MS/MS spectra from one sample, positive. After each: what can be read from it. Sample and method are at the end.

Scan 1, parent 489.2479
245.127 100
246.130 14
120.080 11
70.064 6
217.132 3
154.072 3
Composition C28H33N4O4+; not identified further. Likely class: Carboxylic acids and derivatives. Retention time: 272 s.
Assigned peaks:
70.064 = C4H8N+
120.080 = C8H10N+
245.127 = C14H17N2O2+

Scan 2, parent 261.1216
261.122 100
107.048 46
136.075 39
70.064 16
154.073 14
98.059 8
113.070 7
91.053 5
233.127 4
cyclo(tyrosyl-prolyl), C14H16N2O3, [M+H]+, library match (level 2). SMILES O=C1NC(Cc2ccc(O)cc2)C(=O)N2CCCC12. Compound class: Carboxylic acids and derivatives. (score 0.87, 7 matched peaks). Retention time: 92 s.
Assigned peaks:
70.064 = C4H8N+ pyrrolinium (proline/pyrrolidine immonium)
98.059 = C5H8NO+ loss of C9H9NO2
107.048 = C7H7O+ hydroxybenzyl
113.070 = C5H9N2O+ loss of C9H8O2
136.075 = C8H10NO+ tyrosine immonium
233.127 = C13H17N2O2+ loss of CO
261.122 = C14H17N2O3+ (precursor)

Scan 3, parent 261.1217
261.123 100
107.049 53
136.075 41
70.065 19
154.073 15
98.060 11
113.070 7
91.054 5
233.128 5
Neutral formula C14H16N2O3 ([M+H]+); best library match cyclo(tyrosyl-prolyl), SMILES O=C1NC(Cc2ccc(O)cc2)C(=O)N2CCCC12. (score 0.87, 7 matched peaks). Retention time: 65 s.
Assigned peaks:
70.065 = C4H8N+ pyrrolinium (proline/pyrrolidine immonium)
98.060 = C5H8NO+ loss of C9H9NO2
107.049 = C7H7O+ hydroxybenzyl
113.070 = C5H9N2O+ loss of C9H8O2
136.075 = C8H10NO+ tyrosine immonium
233.128 = C13H17N2O2+ loss of CO
261.123 = C14H17N2O3+ (precursor)

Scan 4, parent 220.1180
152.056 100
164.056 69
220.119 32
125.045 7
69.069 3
C10H14N5O+; most likely C10H13N5O as [M+H]+. No structure assigned. Retention time: 288 s.
Possible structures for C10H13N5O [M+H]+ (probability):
8-oxo-isopentenyladenine, CC(C)=CCNc1ncnc2[nH]c(=O)[nH]c12 0.42
6-(3-methylbut-2-enylimino)-3,5-dihydropurin-2-one, CC(C)=CCN=C1NC(=O)NC2=NC=NC21 0.18
none of these 0.40
Assigned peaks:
125.045 = C4H5N4O+ loss of C6H9N
152.056 = C5H6N5O+ loss of C5H8
164.056 = C6H6N5O+ loss of C4H8
220.119 = C10H14N5O+ (precursor)

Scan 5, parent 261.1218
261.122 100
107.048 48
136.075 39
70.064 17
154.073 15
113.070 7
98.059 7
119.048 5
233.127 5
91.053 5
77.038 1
Neutral formula C14H16N2O3 ([M+H]+); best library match cyclo(tyrosyl-prolyl), SMILES O=C1NC(Cc2ccc(O)cc2)C(=O)N2CCCC12. (Organic acids and derivatives > Carboxylic acids and derivatives). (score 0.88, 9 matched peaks). Retention time: 108 s.
Assigned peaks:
70.064 = C4H8N+ pyrrolinium (proline/pyrrolidine immonium)
91.053 = C7H7+ benzyl/tropylium
98.059 = C5H8NO+ loss of C9H9NO2
107.048 = C7H7O+ hydroxybenzyl
113.070 = C5H9N2O+ loss of C9H8O2
119.048 = C8H7O+ loss of C6H10N2O2
136.075 = C8H10NO+ tyrosine immonium
233.127 = C13H17N2O2+ loss of CO
261.122 = C14H17N2O3+ (precursor)

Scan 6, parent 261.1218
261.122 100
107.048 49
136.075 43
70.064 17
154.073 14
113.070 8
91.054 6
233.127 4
C14H16N2O3, [M+H]+: cyclo(tyrosyl-prolyl) or an isomer (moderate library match). O=C1NC(Cc2ccc(O)cc2)C(=O)N2CCCC12. Compound class: Organic acids and derivatives > Carboxylic acids and derivatives. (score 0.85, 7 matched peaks). Retention time: 79 s.
Assigned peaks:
70.064 = C4H8N+ loss of C10H9NO3
91.054 = C7H7+ loss of C7H10N2O3
107.048 = C7H7O+ loss of C7H10N2O2
113.070 = C5H9N2O+ loss of C9H8O2
136.075 = C8H10NO+ loss of C6H7NO2
233.127 = C13H17N2O2+ loss of CO
261.122 = C14H17N2O3+ (precursor)

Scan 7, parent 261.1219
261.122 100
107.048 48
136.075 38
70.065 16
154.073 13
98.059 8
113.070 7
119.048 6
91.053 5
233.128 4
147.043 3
Putatively cyclo(tyrosyl-prolyl) (C14H16N2O3, [M+H]+): O=C1NC(Cc2ccc(O)cc2)C(=O)N2CCCC12. Compound class: Carboxylic acids and derivatives. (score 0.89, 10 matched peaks). Retention time: 95 s.
Assigned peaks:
70.065 = C4H8N+ pyrrolinium (proline/pyrrolidine immonium)
91.053 = C7H7+ benzyl/tropylium
98.059 = C5H8NO+ loss of C9H9NO2
107.048 = C7H7O+ hydroxybenzyl
113.070 = C5H9N2O+ loss of C9H8O2
119.048 = C8H7O+ loss of C6H10N2O2
136.075 = C8H10NO+ tyrosine immonium
147.043 = C9H7O2+ loss of C5H10N2O
233.128 = C13H17N2O2+ loss of CO
261.122 = C14H17N2O3+ (precursor)

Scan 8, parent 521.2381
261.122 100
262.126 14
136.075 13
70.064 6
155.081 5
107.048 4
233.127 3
Composition C28H33N4O6+; not identified further. Retention time: 115 s.
Assigned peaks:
70.064 = C4H8N+
107.048 = C7H7O+
136.075 = C8H10NO+
155.081 = C7H11N2O2+
261.122 = C14H17N2O3+

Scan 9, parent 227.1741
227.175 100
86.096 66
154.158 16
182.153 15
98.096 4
C12H23N2O2+; most likely C12H22N2O2 as [M+H]+. No structure assigned. Likely class: Carboxylic acids and derivatives. Retention time: 344 s.
Possible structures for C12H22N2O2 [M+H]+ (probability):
Cyclo(L-leucyl-leucyl), CC(C)CC1NC(=O)C(CC(C)C)NC1=O 0.29
none of these 0.71
Assigned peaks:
86.096 = C5H12N+ loss of C7H11NO2
98.096 = C6H12N+ loss of C6H11NO2
154.158 = C10H20N+ loss of C2H3NO2
182.153 = C11H20NO+ loss of CH3NO
227.175 = C12H23N2O2+ (precursor)

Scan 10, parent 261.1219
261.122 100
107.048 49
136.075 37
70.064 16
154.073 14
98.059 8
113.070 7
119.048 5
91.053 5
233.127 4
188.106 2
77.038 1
Level 2: cyclo(tyrosyl-prolyl) | C14H16N2O3 | [M+H]+ | O=C1NC(Cc2ccc(O)cc2)C(=O)N2CCCC12. Compound class: Organic acids and derivatives / Carboxylic acids and derivatives. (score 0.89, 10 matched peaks). Retention time: 109 s.
Assigned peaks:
70.064 = C4H8N+ pyrrolinium (proline/pyrrolidine immonium)
91.053 = C7H7+ benzyl/tropylium
98.059 = C5H8NO+ loss of C9H9NO2
107.048 = C7H7O+ hydroxybenzyl
113.070 = C5H9N2O+ loss of C9H8O2
119.048 = C8H7O+ loss of C6H10N2O2
136.075 = C8H10NO+ tyrosine immonium
188.106 = C12H14NO+ loss of C2H3NO2
233.127 = C13H17N2O2+ loss of CO
261.122 = C14H17N2O3+ (precursor)

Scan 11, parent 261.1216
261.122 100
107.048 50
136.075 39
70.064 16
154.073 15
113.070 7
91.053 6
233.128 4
[M+H]+ of C14H16N2O3. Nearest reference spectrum cyclo(tyrosyl-prolyl), O=C1NC(Cc2ccc(O)cc2)C(=O)N2CCCC12; the fit is partial, so an isomer is as likely. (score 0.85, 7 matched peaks). Retention time: 80 s.
Assigned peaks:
70.064 = C4H8N+ loss of C10H9NO3
91.053 = C7H7+ loss of C7H10N2O3
107.048 = C7H7O+ loss of C7H10N2O2
113.070 = C5H9N2O+ loss of C9H8O2
136.075 = C8H10NO+ loss of C6H7NO2
233.128 = C13H17N2O2+ loss of CO
261.122 = C14H17N2O3+ (precursor)

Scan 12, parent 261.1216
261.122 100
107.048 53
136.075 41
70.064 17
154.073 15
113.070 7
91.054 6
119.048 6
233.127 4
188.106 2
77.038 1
cyclo(tyrosyl-prolyl), C14H16N2O3, [M+H]+, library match (level 2). SMILES O=C1NC(Cc2ccc(O)cc2)C(=O)N2CCCC12. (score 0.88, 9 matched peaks). Retention time: 94 s.
Assigned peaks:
70.064 = C4H8N+ pyrrolinium (proline/pyrrolidine immonium)
91.054 = C7H7+ benzyl/tropylium
107.048 = C7H7O+ hydroxybenzyl
113.070 = C5H9N2O+ loss of C9H8O2
119.048 = C8H7O+ loss of C6H10N2O2
136.075 = C8H10NO+ tyrosine immonium
188.106 = C12H14NO+ loss of C2H3NO2
233.127 = C13H17N2O2+ loss of CO
261.122 = C14H17N2O3+ (precursor)

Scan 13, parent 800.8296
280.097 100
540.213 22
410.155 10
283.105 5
Not annotated. Retention time: 114 s.

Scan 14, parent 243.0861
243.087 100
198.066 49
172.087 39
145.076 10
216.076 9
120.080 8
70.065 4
C12H10N4O2, seen as [M+H]+; assigned to lumichrome, Cc1cc2nc3[nH]c(=O)[nH]c(=O)c3nc2cc1C. Likely class: Pteridines and derivatives. Retention time: 323 s.
Possible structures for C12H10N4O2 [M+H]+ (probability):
lumichrome, Cc1cc2nc3[nH]c(=O)[nH]c(=O)c3nc2cc1C 0.92
none of these 0.08
Assigned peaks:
145.076 = C9H9N2+ loss of C3H2N2O2
172.087 = C10H10N3+ loss of C2HNO2
198.066 = C11H8N3O+ loss of CH3NO
216.076 = C11H10N3O2+ loss of HCN
243.087 = C12H11N4O2+ (precursor)

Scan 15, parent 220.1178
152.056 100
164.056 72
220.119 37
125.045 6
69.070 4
C10H14N5O+; most likely C10H13N5O as [M+H]+. No structure assigned. Retention time: 289 s.
Possible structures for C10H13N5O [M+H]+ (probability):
8-oxo-isopentenyladenine, CC(C)=CCNc1ncnc2[nH]c(=O)[nH]c12 0.42
6-(3-methylbut-2-enylimino)-3,5-dihydropurin-2-one, CC(C)=CCN=C1NC(=O)NC2=NC=NC21 0.18
none of these 0.40
Assigned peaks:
125.045 = C4H5N4O+ loss of C6H9N
152.056 = C5H6N5O+ loss of C5H8
164.056 = C6H6N5O+ loss of C4H8
220.119 = C10H14N5O+ (precursor)

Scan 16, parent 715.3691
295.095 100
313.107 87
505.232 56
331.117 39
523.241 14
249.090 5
No confident match or formula. Retention time: 215 s.

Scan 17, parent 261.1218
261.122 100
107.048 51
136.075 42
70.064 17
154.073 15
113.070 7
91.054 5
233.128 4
C14H16N2O3, [M+H]+: cyclo(tyrosyl-prolyl) or an isomer (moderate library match). O=C1NC(Cc2ccc(O)cc2)C(=O)N2CCCC12. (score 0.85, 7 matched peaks). Retention time: 77 s.
Assigned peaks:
70.064 = C4H8N+ loss of C10H9NO3
91.054 = C7H7+ loss of C7H10N2O3
107.048 = C7H7O+ loss of C7H10N2O2
113.070 = C5H9N2O+ loss of C9H8O2
136.075 = C8H10NO+ loss of C6H7NO2
233.128 = C13H17N2O2+ loss of CO
261.122 = C14H17N2O3+ (precursor)

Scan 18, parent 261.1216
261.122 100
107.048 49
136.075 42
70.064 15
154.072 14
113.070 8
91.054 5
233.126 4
[M+H]+ of C14H16N2O3. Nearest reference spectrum cyclo(tyrosyl-prolyl), c1cc(CC2NC(=O)C3CCCN3C2=O)ccc1O; the fit is partial, so an isomer is as likely. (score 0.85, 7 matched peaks). Retention time: 62 s.
Assigned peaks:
70.064 = C4H8N+ loss of C10H9NO3
91.054 = C7H7+ loss of C7H10N2O3
107.048 = C7H7O+ loss of C7H10N2O2
113.070 = C5H9N2O+ loss of C9H8O2
136.075 = C8H10NO+ loss of C6H7NO2
233.126 = C13H17N2O2+ loss of CO
261.122 = C14H17N2O3+ (precursor)

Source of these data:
Source: Burkholderia cenocepacia
Instrument: impact II
Medium: LB
Time: 48 h
Strain: C5424
Extract: ethyl acetate liquid-liquid
Treatment: vehicle (DMSO)
Data set: Burkholderia trimethoprim SCFM2vsLB
Keywords: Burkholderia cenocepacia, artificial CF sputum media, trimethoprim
